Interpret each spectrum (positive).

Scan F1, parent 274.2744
up to 5%: 70.0656 [C4H8N+],71.0860 [C5H11+],82.0251,106.0865 [C4H12NO2+],153.9973,188.8925,222.0306,253.8731 | 5 to 20%: 88.0759 [C4H10NO+] | over 50%: 274.2747 [precursor]
Interpretation: The ion is C16H36NO2+. Observed at 405 s.
Possible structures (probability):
- 0.30 Palmitic acid, CCCCCCCCCCCCCCCC(=O)O as [M+NH4]+
- 0.25 Lauryldiethanolamine, CCCCCCCCCCCCN(CCO)CCO as [M+H]+
- 0.04 Methyl pentadecanoate, CCCCCCCCCCCCCCC(=O)OC as [M+NH4]+
- 0.41 other

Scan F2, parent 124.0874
up to 5%: 54.0345,56.0501,68.0499,84.0447,84.0640,85.0763,95.0606,96.0684,97.0763,107.0607 [C6H7N2+ loss of NH3] | 5 to 20%: 81.0451 [C4H5N2+ loss of C2H5N],82.0529 | 20 to 50%: 83.0607 [C4H7N2+ loss of C2H3N] | over 50%: 124.0874 [precursor]
Interpretation: The ion is C6H10N3+. Observed at 407 s.

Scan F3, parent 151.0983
5 to 20%: 56.0501 [C3H6N+ loss of C4H5N3],67.0296 [C3H3N2+ loss of C4H8N2],68.0329,68.0499 [C4H6N+ loss of C3H5N3],69.0452 [C3H5N2+ loss of C4H6N2],70.0656 [C4H8N+ loss of C3H3N3],83.0607 [C4H7N2+ loss of C3H4N2],85.0763 [C4H9N2+ loss of C3H2N2],91.8878,93.0449 [C5H5N2+ loss of C2H6N2],95.0607 [C5H7N2+ loss of C2H4N2],97.0762 [C5H9N2+ loss of C2H2N2],107.0608 [C6H7N2+ loss of CH4N2],108.0559 [C5H6N3+ loss of C2H5N],109.0399,109.0638 [C5H7N3+•],110.0478,122.0717 [C6H8N3+ loss of CH3N],123.0921,136.0875 | 20 to 50%: 109.0764 [C6H9N2+ loss of CH2N2],111.0920 [C6H11N2+ loss of CN2],112.0872 [C5H10N3+ loss of C2HN],124.0875 [C6H10N3+ loss of HCN],134.0718 [C7H8N3+ loss of NH3] | over 50%: 110.0717 [C5H8N3+ loss of C2H3N],111.0795,151.0983 [precursor]
Interpretation: The ion is C7H11N4+. Observed at 421 s.

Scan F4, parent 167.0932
up to 5%: 59.0610,109.0764,122.0717,150.1032 | 5 to 20%: 124.0875 [C6H10N3+ loss of HNCO],126.0860,167.0933 [precursor] | over 50%: 125.0827 [C5H9N4+ loss of C2H2O]
Interpretation: The ion is C7H11N4O+. Class: Organonitrogen compounds. Observed at 426 s.

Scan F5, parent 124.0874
up to 5%: 54.0345 [C3H4N+ loss of C3H6N2],56.0501 [C3H6N+ loss of C3H4N2],66.0343,68.0499,80.0498,84.0447,84.0640,85.0763,95.0606,96.0684,97.0763 [C5H9N2+ loss of HCN],107.0607 [C6H7N2+ loss of NH3] | 5 to 20%: 81.0450 [C4H5N2+ loss of C2H5N],82.0528 | 20 to 50%: 83.0607 [C4H7N2+ loss of C2H3N] | over 50%: 124.0874 [precursor]
Interpretation: The ion is C6H10N3+. Observed at 438 s.

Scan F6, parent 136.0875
up to 5%: 70.0292,79.0295 [C4H3N2+ loss of C3H7N],108.0559 [C5H6N3+ loss of C2H4],121.0764 | 5 to 20%: 54.0345 [C3H4N+ loss of C4H6N2],55.0297 [C2H3N2+ loss of C5H7N],56.0501 [C3H6N+ loss of C4H4N2],69.0452 [C3H5N2+ loss of C4H5N],81.0451 [C4H5N2+ loss of C3H5N],83.0607 [C4H7N2+ loss of C3H3N],94.0484,97.0399,97.0637,97.0763 [C5H9N2+ loss of C2HN],108.0685 [C6H8N2+•],110.0716 [C5H8N3+ loss of C2H2],120.0561 [C6H6N3+ loss of CH4] | 20 to 50%: 55.0423,68.0500 [C4H6N+ loss of C3H4N2],93.0450 [C5H5N2+ loss of C2H5N],94.0528 [C5H6N2+•],96.0558 [C4H6N3+ loss of C3H4],96.0684,109.0764 [C6H9N2+ loss of HCN],111.0557,134.0718 | over 50%: 95.0606 [C5H7N2+ loss of C2H3N],136.0876 [precursor]
Interpretation: The ion is C7H10N3+. Observed at 440 s.

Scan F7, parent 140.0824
up to 5%: 56.0501,57.0453 [C2H5N2+ loss of C4H5NO],59.0610 [C2H7N2+ loss of C4H3NO],71.0608 [C3H7N2+ loss of C3H3NO],81.0451 [C4H5N2+ loss of C2H5NO],82.0655,97.0764 [C5H9N2+ loss of HNCO],99.0749,99.0919,100.0507,100.0871,108.0685,112.0873,123.0750,123.0921 | 5 to 20%: 58.0293 [C2H4NO+ loss of C4H6N2],95.0606 [C5H7N2+ loss of CH3NO],99.0556 [C4H7N2O+ loss of C2H3N] | 20 to 50%: 122.0717 [C6H8N3+ loss of H2O],140.0825 [precursor] | over 50%: 98.0716 [C4H8N3+ loss of C2H2O]
Interpretation: Ion C6H10N3O+, likely [M+H]+ of C6H9N3O; structure open. Class: Organonitrogen compounds. Observed at 440 s.

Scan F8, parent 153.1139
up to 5%: 56.0501 [C3H6N+ loss of C4H7N3],72.0812 [C4H10N+ loss of C3H3N3],114.1030,122.0718 [C6H8N3+ loss of CH5N],124.0873,126.1031 [C6H12N3+ loss of HCN],127.0507,134.0719,137.1080 | 5 to 20%: 59.0610 [C2H7N2+ loss of C5H6N2],68.0500 [C4H6N+ loss of C3H7N3],69.0452 [C3H5N2+ loss of C4H8N2],70.0656 [C4H8N+ loss of C3H5N3],71.0609 [C3H7N2+ loss of C4H6N2],83.0607 [C4H7N2+ loss of C3H6N2],85.0763 [C4H9N2+ loss of C3H4N2],95.0606 [C5H7N2+ loss of C2H6N2],97.0763 [C5H9N2+ loss of C2H4N2],109.0764 [C6H9N2+ loss of CH4N2],113.0907,113.1077 [C6H13N2+ loss of CN2],135.0796 | 20 to 50%: 111.0920 [C6H11N2+ loss of CH2N2],136.0876 [C7H10N3+ loss of NH3] | over 50%: 110.0717 [C5H8N3+ loss of C2H5N],111.0795,112.0872 [C5H10N3+ loss of C2H3N],153.1140 [precursor]
Interpretation: The ion is C7H13N4+. Observed at 442 s.

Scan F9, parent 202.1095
up to 5%: 68.0500,119.0608,121.0639,122.0718,124.0873,134.0718 [C7H8N3+ loss of C3H4N2],136.0877,162.0784,163.0986,175.0982 | 5 to 20%: 79.0294 [C4H3N2+],93.0450 [C5H5N2+],120.0561 [C6H6N3+ loss of C4H6N2],162.0859,179.0934 | 20 to 50%: 202.1096 [precursor] | over 50%: 161.0826 [C8H9N4+ loss of C2H3N]
Interpretation: The ion is C10H12N5+. Observed at 443 s.

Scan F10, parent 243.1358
up to 5%: 70.0656,86.0966,90.9768,95.0607,97.0765,110.0719,120.8926,122.0719,125.0078,136.0874,162.1029,175.0983,176.0936,181.0976,200.0938,203.1047,204.1254 | 5 to 20%: 107.9670,120.0560 [C6H6N3+],162.0859,179.0936,203.1130,221.1235,243.1352 [precursor] | 20 to 50%: 220.1198 | over 50%: 161.0826 [C8H9N4+ loss of C4H6N2],202.1096 [C10H12N5+ loss of C2H3N]
Interpretation: The ion is C12H15N6+. This ion alone may not settle the call. Observed at 444 s.

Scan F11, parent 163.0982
up to 5%: 56.0501,67.0295,68.0500,83.0563,98.0715,106.0529,107.0607 [C6H7N2+ loss of C2H4N2],110.0717,120.0561,121.0765 [C7H9N2+ loss of CH2N2],124.0830,137.0907,146.0719 | 5 to 20%: 80.0373,83.0607 [C4H7N2+ loss of C4H4N2],95.0606 [C5H7N2+ loss of C3H4N2],97.0763 [C5H9N2+ loss of C3H2N2],121.0638 [C6H7N3+•],124.0875 [C6H10N3+ loss of C2HN],140.0824,148.0874 | 20 to 50%: 54.0345 [C3H4N+],81.0451 [C4H5N2+ loss of C4H6N2],82.0529,136.0876 [C7H10N3+ loss of HCN] | over 50%: 122.0717 [C6H8N3+ loss of C2H3N],123.0795 [C6H9N3+•],163.0982 [precursor]
Interpretation: The ion is C8H11N4+. Observed at 445 s.

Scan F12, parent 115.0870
up to 5%: 73.0400 [C2H5N2O+ loss of C3H6],84.0577,87.0920,98.0797,99.0920,100.0397 | 5 to 20%: 55.0549 [C4H7+ loss of CH4N2O],57.0453 [C2H5N2+ loss of C3H6O],58.0657 [C3H8N+ loss of C2H3NO],59.0610 [C2H7N2+ loss of C3H4O],60.0450 [C2H6NO+ loss of C3H5N],67.0296 [C3H3N2+ loss of C2H8O],71.0608 [C3H7N2+ loss of C2H4O],74.0605 [C3H8NO+ loss of C2H3N],74.0968,75.0108,75.0557 [C2H7N2O+ loss of C3H4],83.0607 [C4H7N2+ loss of CH4O],84.0640,98.0604 [C5H8NO+ loss of NH3] | 20 to 50%: 56.0501 [C3H6N+ loss of C2H5NO],59.0372,72.0812 [C4H10N+ loss of HNCO],97.0764 [C5H9N2+ loss of H2O],98.0967,115.0870 [precursor] | over 50%: 70.0656 [C4H8N+ loss of CH3NO],73.0765 [C3H9N2+ loss of C2H2O]
Interpretation: Ion C5H11N2O+, likely [M+H]+ of C5H10N2O; structure open. Observed at 446 s.

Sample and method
Instrument: Q Exactive
This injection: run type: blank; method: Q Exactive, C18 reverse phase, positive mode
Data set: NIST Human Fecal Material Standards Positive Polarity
Tags: Fecal, Stool, Omnivore Fecal Material, Vegan Fecal Material
